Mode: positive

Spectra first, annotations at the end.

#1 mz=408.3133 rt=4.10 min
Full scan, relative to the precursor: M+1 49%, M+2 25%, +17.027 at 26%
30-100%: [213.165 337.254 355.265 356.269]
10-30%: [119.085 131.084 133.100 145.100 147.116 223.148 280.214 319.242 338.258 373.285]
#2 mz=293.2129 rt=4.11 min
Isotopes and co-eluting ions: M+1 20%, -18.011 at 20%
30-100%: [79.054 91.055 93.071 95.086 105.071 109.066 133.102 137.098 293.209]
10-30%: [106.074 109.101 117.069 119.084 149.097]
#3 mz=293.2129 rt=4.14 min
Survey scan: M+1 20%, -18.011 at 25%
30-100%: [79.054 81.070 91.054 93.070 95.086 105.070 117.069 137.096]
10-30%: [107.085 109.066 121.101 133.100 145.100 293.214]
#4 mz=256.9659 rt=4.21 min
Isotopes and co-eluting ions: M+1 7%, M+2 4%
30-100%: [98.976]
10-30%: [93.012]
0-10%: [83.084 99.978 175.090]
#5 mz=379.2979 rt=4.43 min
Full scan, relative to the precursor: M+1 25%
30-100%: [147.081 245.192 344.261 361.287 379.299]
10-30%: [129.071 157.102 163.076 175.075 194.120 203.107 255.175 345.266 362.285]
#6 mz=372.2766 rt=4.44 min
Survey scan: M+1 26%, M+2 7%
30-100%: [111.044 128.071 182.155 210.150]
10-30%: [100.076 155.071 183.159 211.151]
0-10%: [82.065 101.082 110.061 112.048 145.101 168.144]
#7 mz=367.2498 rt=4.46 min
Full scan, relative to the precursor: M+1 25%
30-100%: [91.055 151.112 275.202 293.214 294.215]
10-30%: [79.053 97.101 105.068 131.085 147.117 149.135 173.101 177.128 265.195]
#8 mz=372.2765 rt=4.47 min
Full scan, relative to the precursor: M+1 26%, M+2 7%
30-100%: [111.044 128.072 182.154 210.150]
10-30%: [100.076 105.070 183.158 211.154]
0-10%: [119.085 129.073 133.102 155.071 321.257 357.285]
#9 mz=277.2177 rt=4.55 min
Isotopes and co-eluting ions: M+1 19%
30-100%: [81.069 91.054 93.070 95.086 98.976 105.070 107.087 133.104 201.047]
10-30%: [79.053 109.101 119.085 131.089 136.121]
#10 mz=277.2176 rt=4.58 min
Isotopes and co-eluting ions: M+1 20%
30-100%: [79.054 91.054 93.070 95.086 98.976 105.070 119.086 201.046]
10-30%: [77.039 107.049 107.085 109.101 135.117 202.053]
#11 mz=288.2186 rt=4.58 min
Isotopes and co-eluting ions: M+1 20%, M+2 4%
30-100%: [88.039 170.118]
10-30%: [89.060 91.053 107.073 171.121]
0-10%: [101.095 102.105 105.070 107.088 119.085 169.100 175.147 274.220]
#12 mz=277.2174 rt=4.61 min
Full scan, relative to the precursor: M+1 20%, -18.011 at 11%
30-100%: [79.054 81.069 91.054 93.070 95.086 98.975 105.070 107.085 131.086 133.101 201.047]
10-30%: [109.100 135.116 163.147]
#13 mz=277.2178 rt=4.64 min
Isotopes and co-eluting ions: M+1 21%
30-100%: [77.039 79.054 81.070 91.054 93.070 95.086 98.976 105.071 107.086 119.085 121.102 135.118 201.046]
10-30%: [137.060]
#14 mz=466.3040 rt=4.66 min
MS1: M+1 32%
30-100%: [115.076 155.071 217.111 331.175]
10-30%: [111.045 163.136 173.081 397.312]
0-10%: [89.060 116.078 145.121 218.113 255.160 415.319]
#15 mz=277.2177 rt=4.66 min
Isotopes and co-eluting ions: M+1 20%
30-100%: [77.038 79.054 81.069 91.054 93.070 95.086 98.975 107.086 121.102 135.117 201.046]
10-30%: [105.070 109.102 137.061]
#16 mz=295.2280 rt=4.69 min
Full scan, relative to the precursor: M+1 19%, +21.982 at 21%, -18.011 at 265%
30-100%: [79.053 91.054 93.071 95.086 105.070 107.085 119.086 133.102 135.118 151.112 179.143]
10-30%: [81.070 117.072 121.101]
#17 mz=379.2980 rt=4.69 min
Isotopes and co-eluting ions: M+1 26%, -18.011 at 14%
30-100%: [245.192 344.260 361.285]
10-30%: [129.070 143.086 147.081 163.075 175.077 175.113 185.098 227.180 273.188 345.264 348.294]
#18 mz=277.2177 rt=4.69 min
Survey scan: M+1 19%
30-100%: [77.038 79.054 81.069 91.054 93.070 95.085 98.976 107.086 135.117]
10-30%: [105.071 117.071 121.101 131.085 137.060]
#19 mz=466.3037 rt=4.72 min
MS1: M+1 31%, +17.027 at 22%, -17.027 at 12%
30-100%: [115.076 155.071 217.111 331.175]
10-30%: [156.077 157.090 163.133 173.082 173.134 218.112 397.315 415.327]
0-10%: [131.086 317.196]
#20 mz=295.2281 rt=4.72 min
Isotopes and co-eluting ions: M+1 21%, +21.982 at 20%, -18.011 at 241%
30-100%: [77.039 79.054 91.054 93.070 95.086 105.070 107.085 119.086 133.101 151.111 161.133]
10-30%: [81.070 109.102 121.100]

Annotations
1 (408.3133): The ion is C24H42NO4+. Likely class: Steroids and steroid derivatives.
Peaks: 119.085 C9H11+ | 213.165 C16H21+ (loss of C8H21NO4) | 223.148 C17H19+ (loss of C7H23NO4) | 319.242 C24H31+ (loss of H11NO4) | 337.254 C24H33O+ (loss of H9NO3) | 355.265 C24H35O2+ (loss of 2 H2O + NH3)
2 (293.2129): The ion is C18H29O3+.
Possible structures (probability): 2-(3,5-dihydroxy-1-adamantyl)propan-2-yl 2-methylbutanoate, CCC(C)C(=O)OC(C)(C)C12CC3CC(O)(CC(O)(C3)C1)C2 as [M+H-H2O]+: 0.05 | CC1=C(C=CC(C)OC(=O)CC(C)C)C(C)(C)CCC1=O as [M+H]+: 0.04 | CCCCC(=O)OC(C)C=CC1=C(C)C(=O)CCC1(C)C as [M+H]+: 0.04 | not listed: 0.87
Peaks: 79.054 C6H7+ | 91.055 C7H7+ | 93.071 C7H9+ | 95.086 C7H11+ (loss of C11H18O3) | 105.071 C8H9+ (loss of C10H20O3) | 109.066 C7H9O+ (loss of C11H20O2) | 109.101 C8H13+ (loss of C10H16O3) | 133.102 C10H13+ (loss of C8H16O3) | 149.097 C10H13O+ (loss of C8H16O2) | 293.209 C18H29O3+ (precursor)
3 (293.2129): The ion is C18H29O3+.
Peaks: 79.054 C6H7+ | 81.070 C6H9+ | 91.054 C7H7+ | 93.070 C7H9+ | 95.086 C7H11+ (loss of C11H18O3) | 105.070 C8H9+ (loss of C10H20O3) | 107.085 C8H11+ (loss of C10H18O3) | 117.069 C9H9+ (loss of C9H20O3) | 121.101 C9H13+ (loss of C9H16O3) | 137.096 C9H13O+ (loss of C9H16O2) | 293.214 C18H29O3+ (precursor)
4 (256.9659): No confident match or formula.
5 (379.2979): Ion formula probably C22H39N2O3+.
Peaks: 129.071 C10H9+ | 147.081 C10H11O+ | 157.102 C12H13+ | 163.076 C10H11O2+ | 175.075 C11H11O2+ | 203.107 C13H15O2+ (loss of C9H24N2O) | 245.192 C17H25O+ (loss of C5H14N2O2) | 344.261 C22H34NO2+ (loss of H2O + NH3) | 361.287 C22H37N2O2+ (loss of H2O) | 379.299 C22H39N2O3+ (precursor)
6 (372.2766): Likely formula C20H37NO5 ([M+H]+, ion C20H38NO5+).
Possible structures for C20H37NO5 [M+H]+ (probability): CCCCOCCOCCOC(=O)CCCCC(=O)NC1CCCCC1 (in silico): 0.19 | not listed: 0.81
Peaks: 82.065 C5H8N+ | 100.076 C5H10NO+ | 110.061 C6H8NO+ | 111.044 C6H7O2+ | 128.071 C6H10NO2+ | 155.071 C8H11O3+ | 182.155 C11H20NO+ (loss of C9H18O4) | 210.150 C12H20NO2+ (loss of C8H18O3)
7 (367.2498): The ion is C21H35O5+.
Peaks: 91.055 C7H7+ | 97.101 C7H13+ | 147.117 C11H15+ | 151.112 C10H15O+ | 177.128 C12H17O+ (loss of C9H18O4) | 265.195 C20H25+ (loss of CH10O5) | 275.202 C18H27O2+ (loss of C3H8O3) | 293.214 C18H29O3+ (loss of C3H6O2)
8 (372.2765): Likely formula C20H37NO5 ([M+H]+, ion C20H38NO5+).
Possible structures for C20H37NO5 [M+H]+ (probability): CCCCOCCOCCOC(=O)CCCCC(=O)NC1CCCCC1 (in silico): 0.19 | not listed: 0.81
Peaks: 100.076 C5H10NO+ | 105.070 C8H9+ | 111.044 C6H7O2+ | 128.072 C6H10NO2+ | 133.102 C10H13+ | 155.071 C8H11O3+ | 182.154 C11H20NO+ (loss of C9H18O4) | 210.150 C12H20NO2+ (loss of C8H18O3)
9 (277.2177): The ion is C18H29O2+.
Possible structures for C18H28O2 [M+H]+ (probability): Bolandiol, CC12CCC3C4CCC(O)C=C4CCC3C1CCC2O: 0.11 | 19-Nor-5-androstenediol, CC12CCC3C4CCC(O)CC4=CCC3C1CCC2O: 0.09 | not listed: 0.80
Peaks: 91.054 C7H7+ (loss of C11H22O2) | 93.070 C7H9+ (loss of C11H20O2) | 95.086 C7H11+ (loss of C11H18O2) | 105.070 C8H9+ (loss of C10H20O2) | 107.087 C8H11+ (loss of C10H18O2) | 109.101 C8H13+ (loss of C10H16O2) | 119.085 C9H11+ (loss of C9H18O2)
10 (277.2176): The ion is C18H29O2+.
Peaks: 77.039 C6H5+ | 79.054 C6H7+ (loss of C12H22O2) | 91.054 C7H7+ (loss of C11H22O2) | 93.070 C7H9+ (loss of C11H20O2) | 95.086 C7H11+ (loss of C11H18O2) | 105.070 C8H9+ (loss of C10H20O2) | 107.049 C7H7O+ (loss of C11H22O) | 109.101 C8H13+ (loss of C10H16O2) | 119.086 C9H11+ (loss of C9H18O2) | 135.117 C10H15+ (loss of C8H14O2)
11 (288.2186): The ion is C15H30NO4+.
Peaks: 88.039 C3H6NO2+ | 105.070 C8H9+ (loss of C7H21NO4) | 107.073 C7H9N+• | 119.085 C9H11+ (loss of C6H19NO4) | 170.118 C9H16NO2+ (loss of C6H14O2)
12 (277.2174): The ion is C18H29O2+.
Possible structures for C18H28O2 [M+H]+ (probability): Bolandiol, CC12CCC3C4CCC(O)C=C4CCC3C1CCC2O: 0.07 | 19-Nor-5-androstenediol, CC12CCC3C4CCC(O)CC4=CCC3C1CCC2O: 0.04 | not listed: 0.89
Peaks: 79.054 C6H7+ (loss of C12H22O2) | 91.054 C7H7+ (loss of C11H22O2) | 93.070 C7H9+ (loss of C11H20O2) | 95.086 C7H11+ (loss of C11H18O2) | 105.070 C8H9+ (loss of C10H20O2) | 107.085 C8H11+ (loss of C10H18O2) | 131.086 C10H11+ (loss of C8H18O2) | 133.101 C10H13+ (loss of C8H16O2)
13 (277.2178): The ion is C18H29O2+. Likely class: Fatty Acyls.
Peaks: 77.039 C6H5+ | 79.054 C6H7+ (loss of C12H22O2) | 81.070 C6H9+ (loss of C12H20O2) | 91.054 C7H7+ (loss of C11H22O2) | 93.070 C7H9+ (loss of C11H20O2) | 95.086 C7H11+ (loss of C11H18O2) | 105.071 C8H9+ (loss of C10H20O2) | 107.086 C8H11+ (loss of C10H18O2) | 119.085 C9H11+ (loss of C9H18O2) | 121.102 C9H13+ (loss of C9H16O2) | 135.118 C10H15+ (loss of C8H14O2) | 137.060 C8H9O2+ (loss of C10H20)
14 (466.3040): The ion is C22H44NO9+.
Peaks: 89.060 C4H9O2+ | 111.045 C6H7O2+ | 115.076 C6H11O2+ | 155.071 C8H11O3+ | 163.136 C11H17N+• | 173.081 C8H13O4+ | 217.111 C13H15NO2+• | 255.160 C14H23O4+
15 (277.2177): The ion is C18H29O2+.
Peaks: 79.054 C6H7+ (loss of C12H22O2) | 81.069 C6H9+ (loss of C12H20O2) | 91.054 C7H7+ (loss of C11H22O2) | 93.070 C7H9+ (loss of C11H20O2) | 95.086 C7H11+ (loss of C11H18O2) | 105.070 C8H9+ (loss of C10H20O2) | 107.086 C8H11+ (loss of C10H18O2) | 109.102 C8H13+ (loss of C10H16O2) | 121.102 C9H13+ (loss of C9H16O2) | 135.117 C10H15+ (loss of C8H14O2) | 137.061 C8H9O2+ (loss of C10H20)
16 (295.2280): The ion is C18H31O3+.
Peaks: 81.070 C6H9+ | 91.054 C7H7+ | 93.071 C7H9+ | 95.086 C7H11+ | 105.070 C8H9+ (loss of C10H22O3) | 107.085 C8H11+ (loss of C10H20O3) | 119.086 C9H11+ (loss of C9H20O3) | 121.101 C9H13+ (loss of C9H18O3) | 133.102 C10H13+ (loss of C8H18O3) | 135.118 C10H15+ (loss of C8H16O3) | 151.112 C10H15O+ (loss of C8H16O2) | 179.143 C12H19O+ (loss of C6H12O2)
17 (379.2980): Likely formula C22H38N2O3 ([M+H]+, ion C22H39N2O3+).
Peaks: 129.070 C10H9+ | 143.086 C11H11+ | 147.081 C10H11O+ | 175.077 C11H11O2+ | 175.113 C12H15O+ | 185.098 C13H13O+ (loss of C9H26N2O2) | 245.192 C17H25O+ (loss of C5H14N2O2) | 344.260 C22H34NO2+ (loss of H2O + NH3) | 361.285 C22H37N2O2+ (loss of H2O)
18 (277.2177): The ion is C18H29O2+.
Peaks: 77.038 C6H5+ | 79.054 C6H7+ (loss of C12H22O2) | 81.069 C6H9+ (loss of C12H20O2) | 91.054 C7H7+ (loss of C11H22O2) | 93.070 C7H9+ (loss of C11H20O2) | 95.085 C7H11+ (loss of C11H18O2) | 105.071 C8H9+ (loss of C10H20O2) | 107.086 C8H11+ (loss of C10H18O2) | 117.071 C9H9+ (loss of C9H20O2) | 121.101 C9H13+ (loss of C9H16O2) | 131.085 C10H11+ (loss of C8H18O2) | 135.117 C10H15+ (loss of C8H14O2) | 137.060 C8H9O2+ (loss of C10H20)
19 (466.3037): The ion is C22H44NO9+.
Peaks: 115.076 C6H11O2+ | 131.086 C10H11+ | 155.071 C8H11O3+ | 163.133 C8H19O3+ | 173.082 C8H13O4+ | 173.134 C13H17+ | 217.111 C13H15NO2+• | 317.196 C16H29O6+ (loss of C6H15NO3)
20 (295.2281): The ion is C18H31O3+.
Peaks: 77.039 C6H5+ | 79.054 C6H7+ | 81.070 C6H9+ | 91.054 C7H7+ | 93.070 C7H9+ | 95.086 C7H11+ | 105.070 C8H9+ (loss of C10H22O3) | 107.085 C8H11+ (loss of C10H20O3) | 109.102 C8H13+ (loss of C10H18O3) | 119.086 C9H11+ (loss of C9H20O3) | 133.101 C10H13+ (loss of C8H18O3) | 151.111 C10H15O+ (loss of C8H16O2) | 161.133 C12H17+ (loss of C6H14O3)
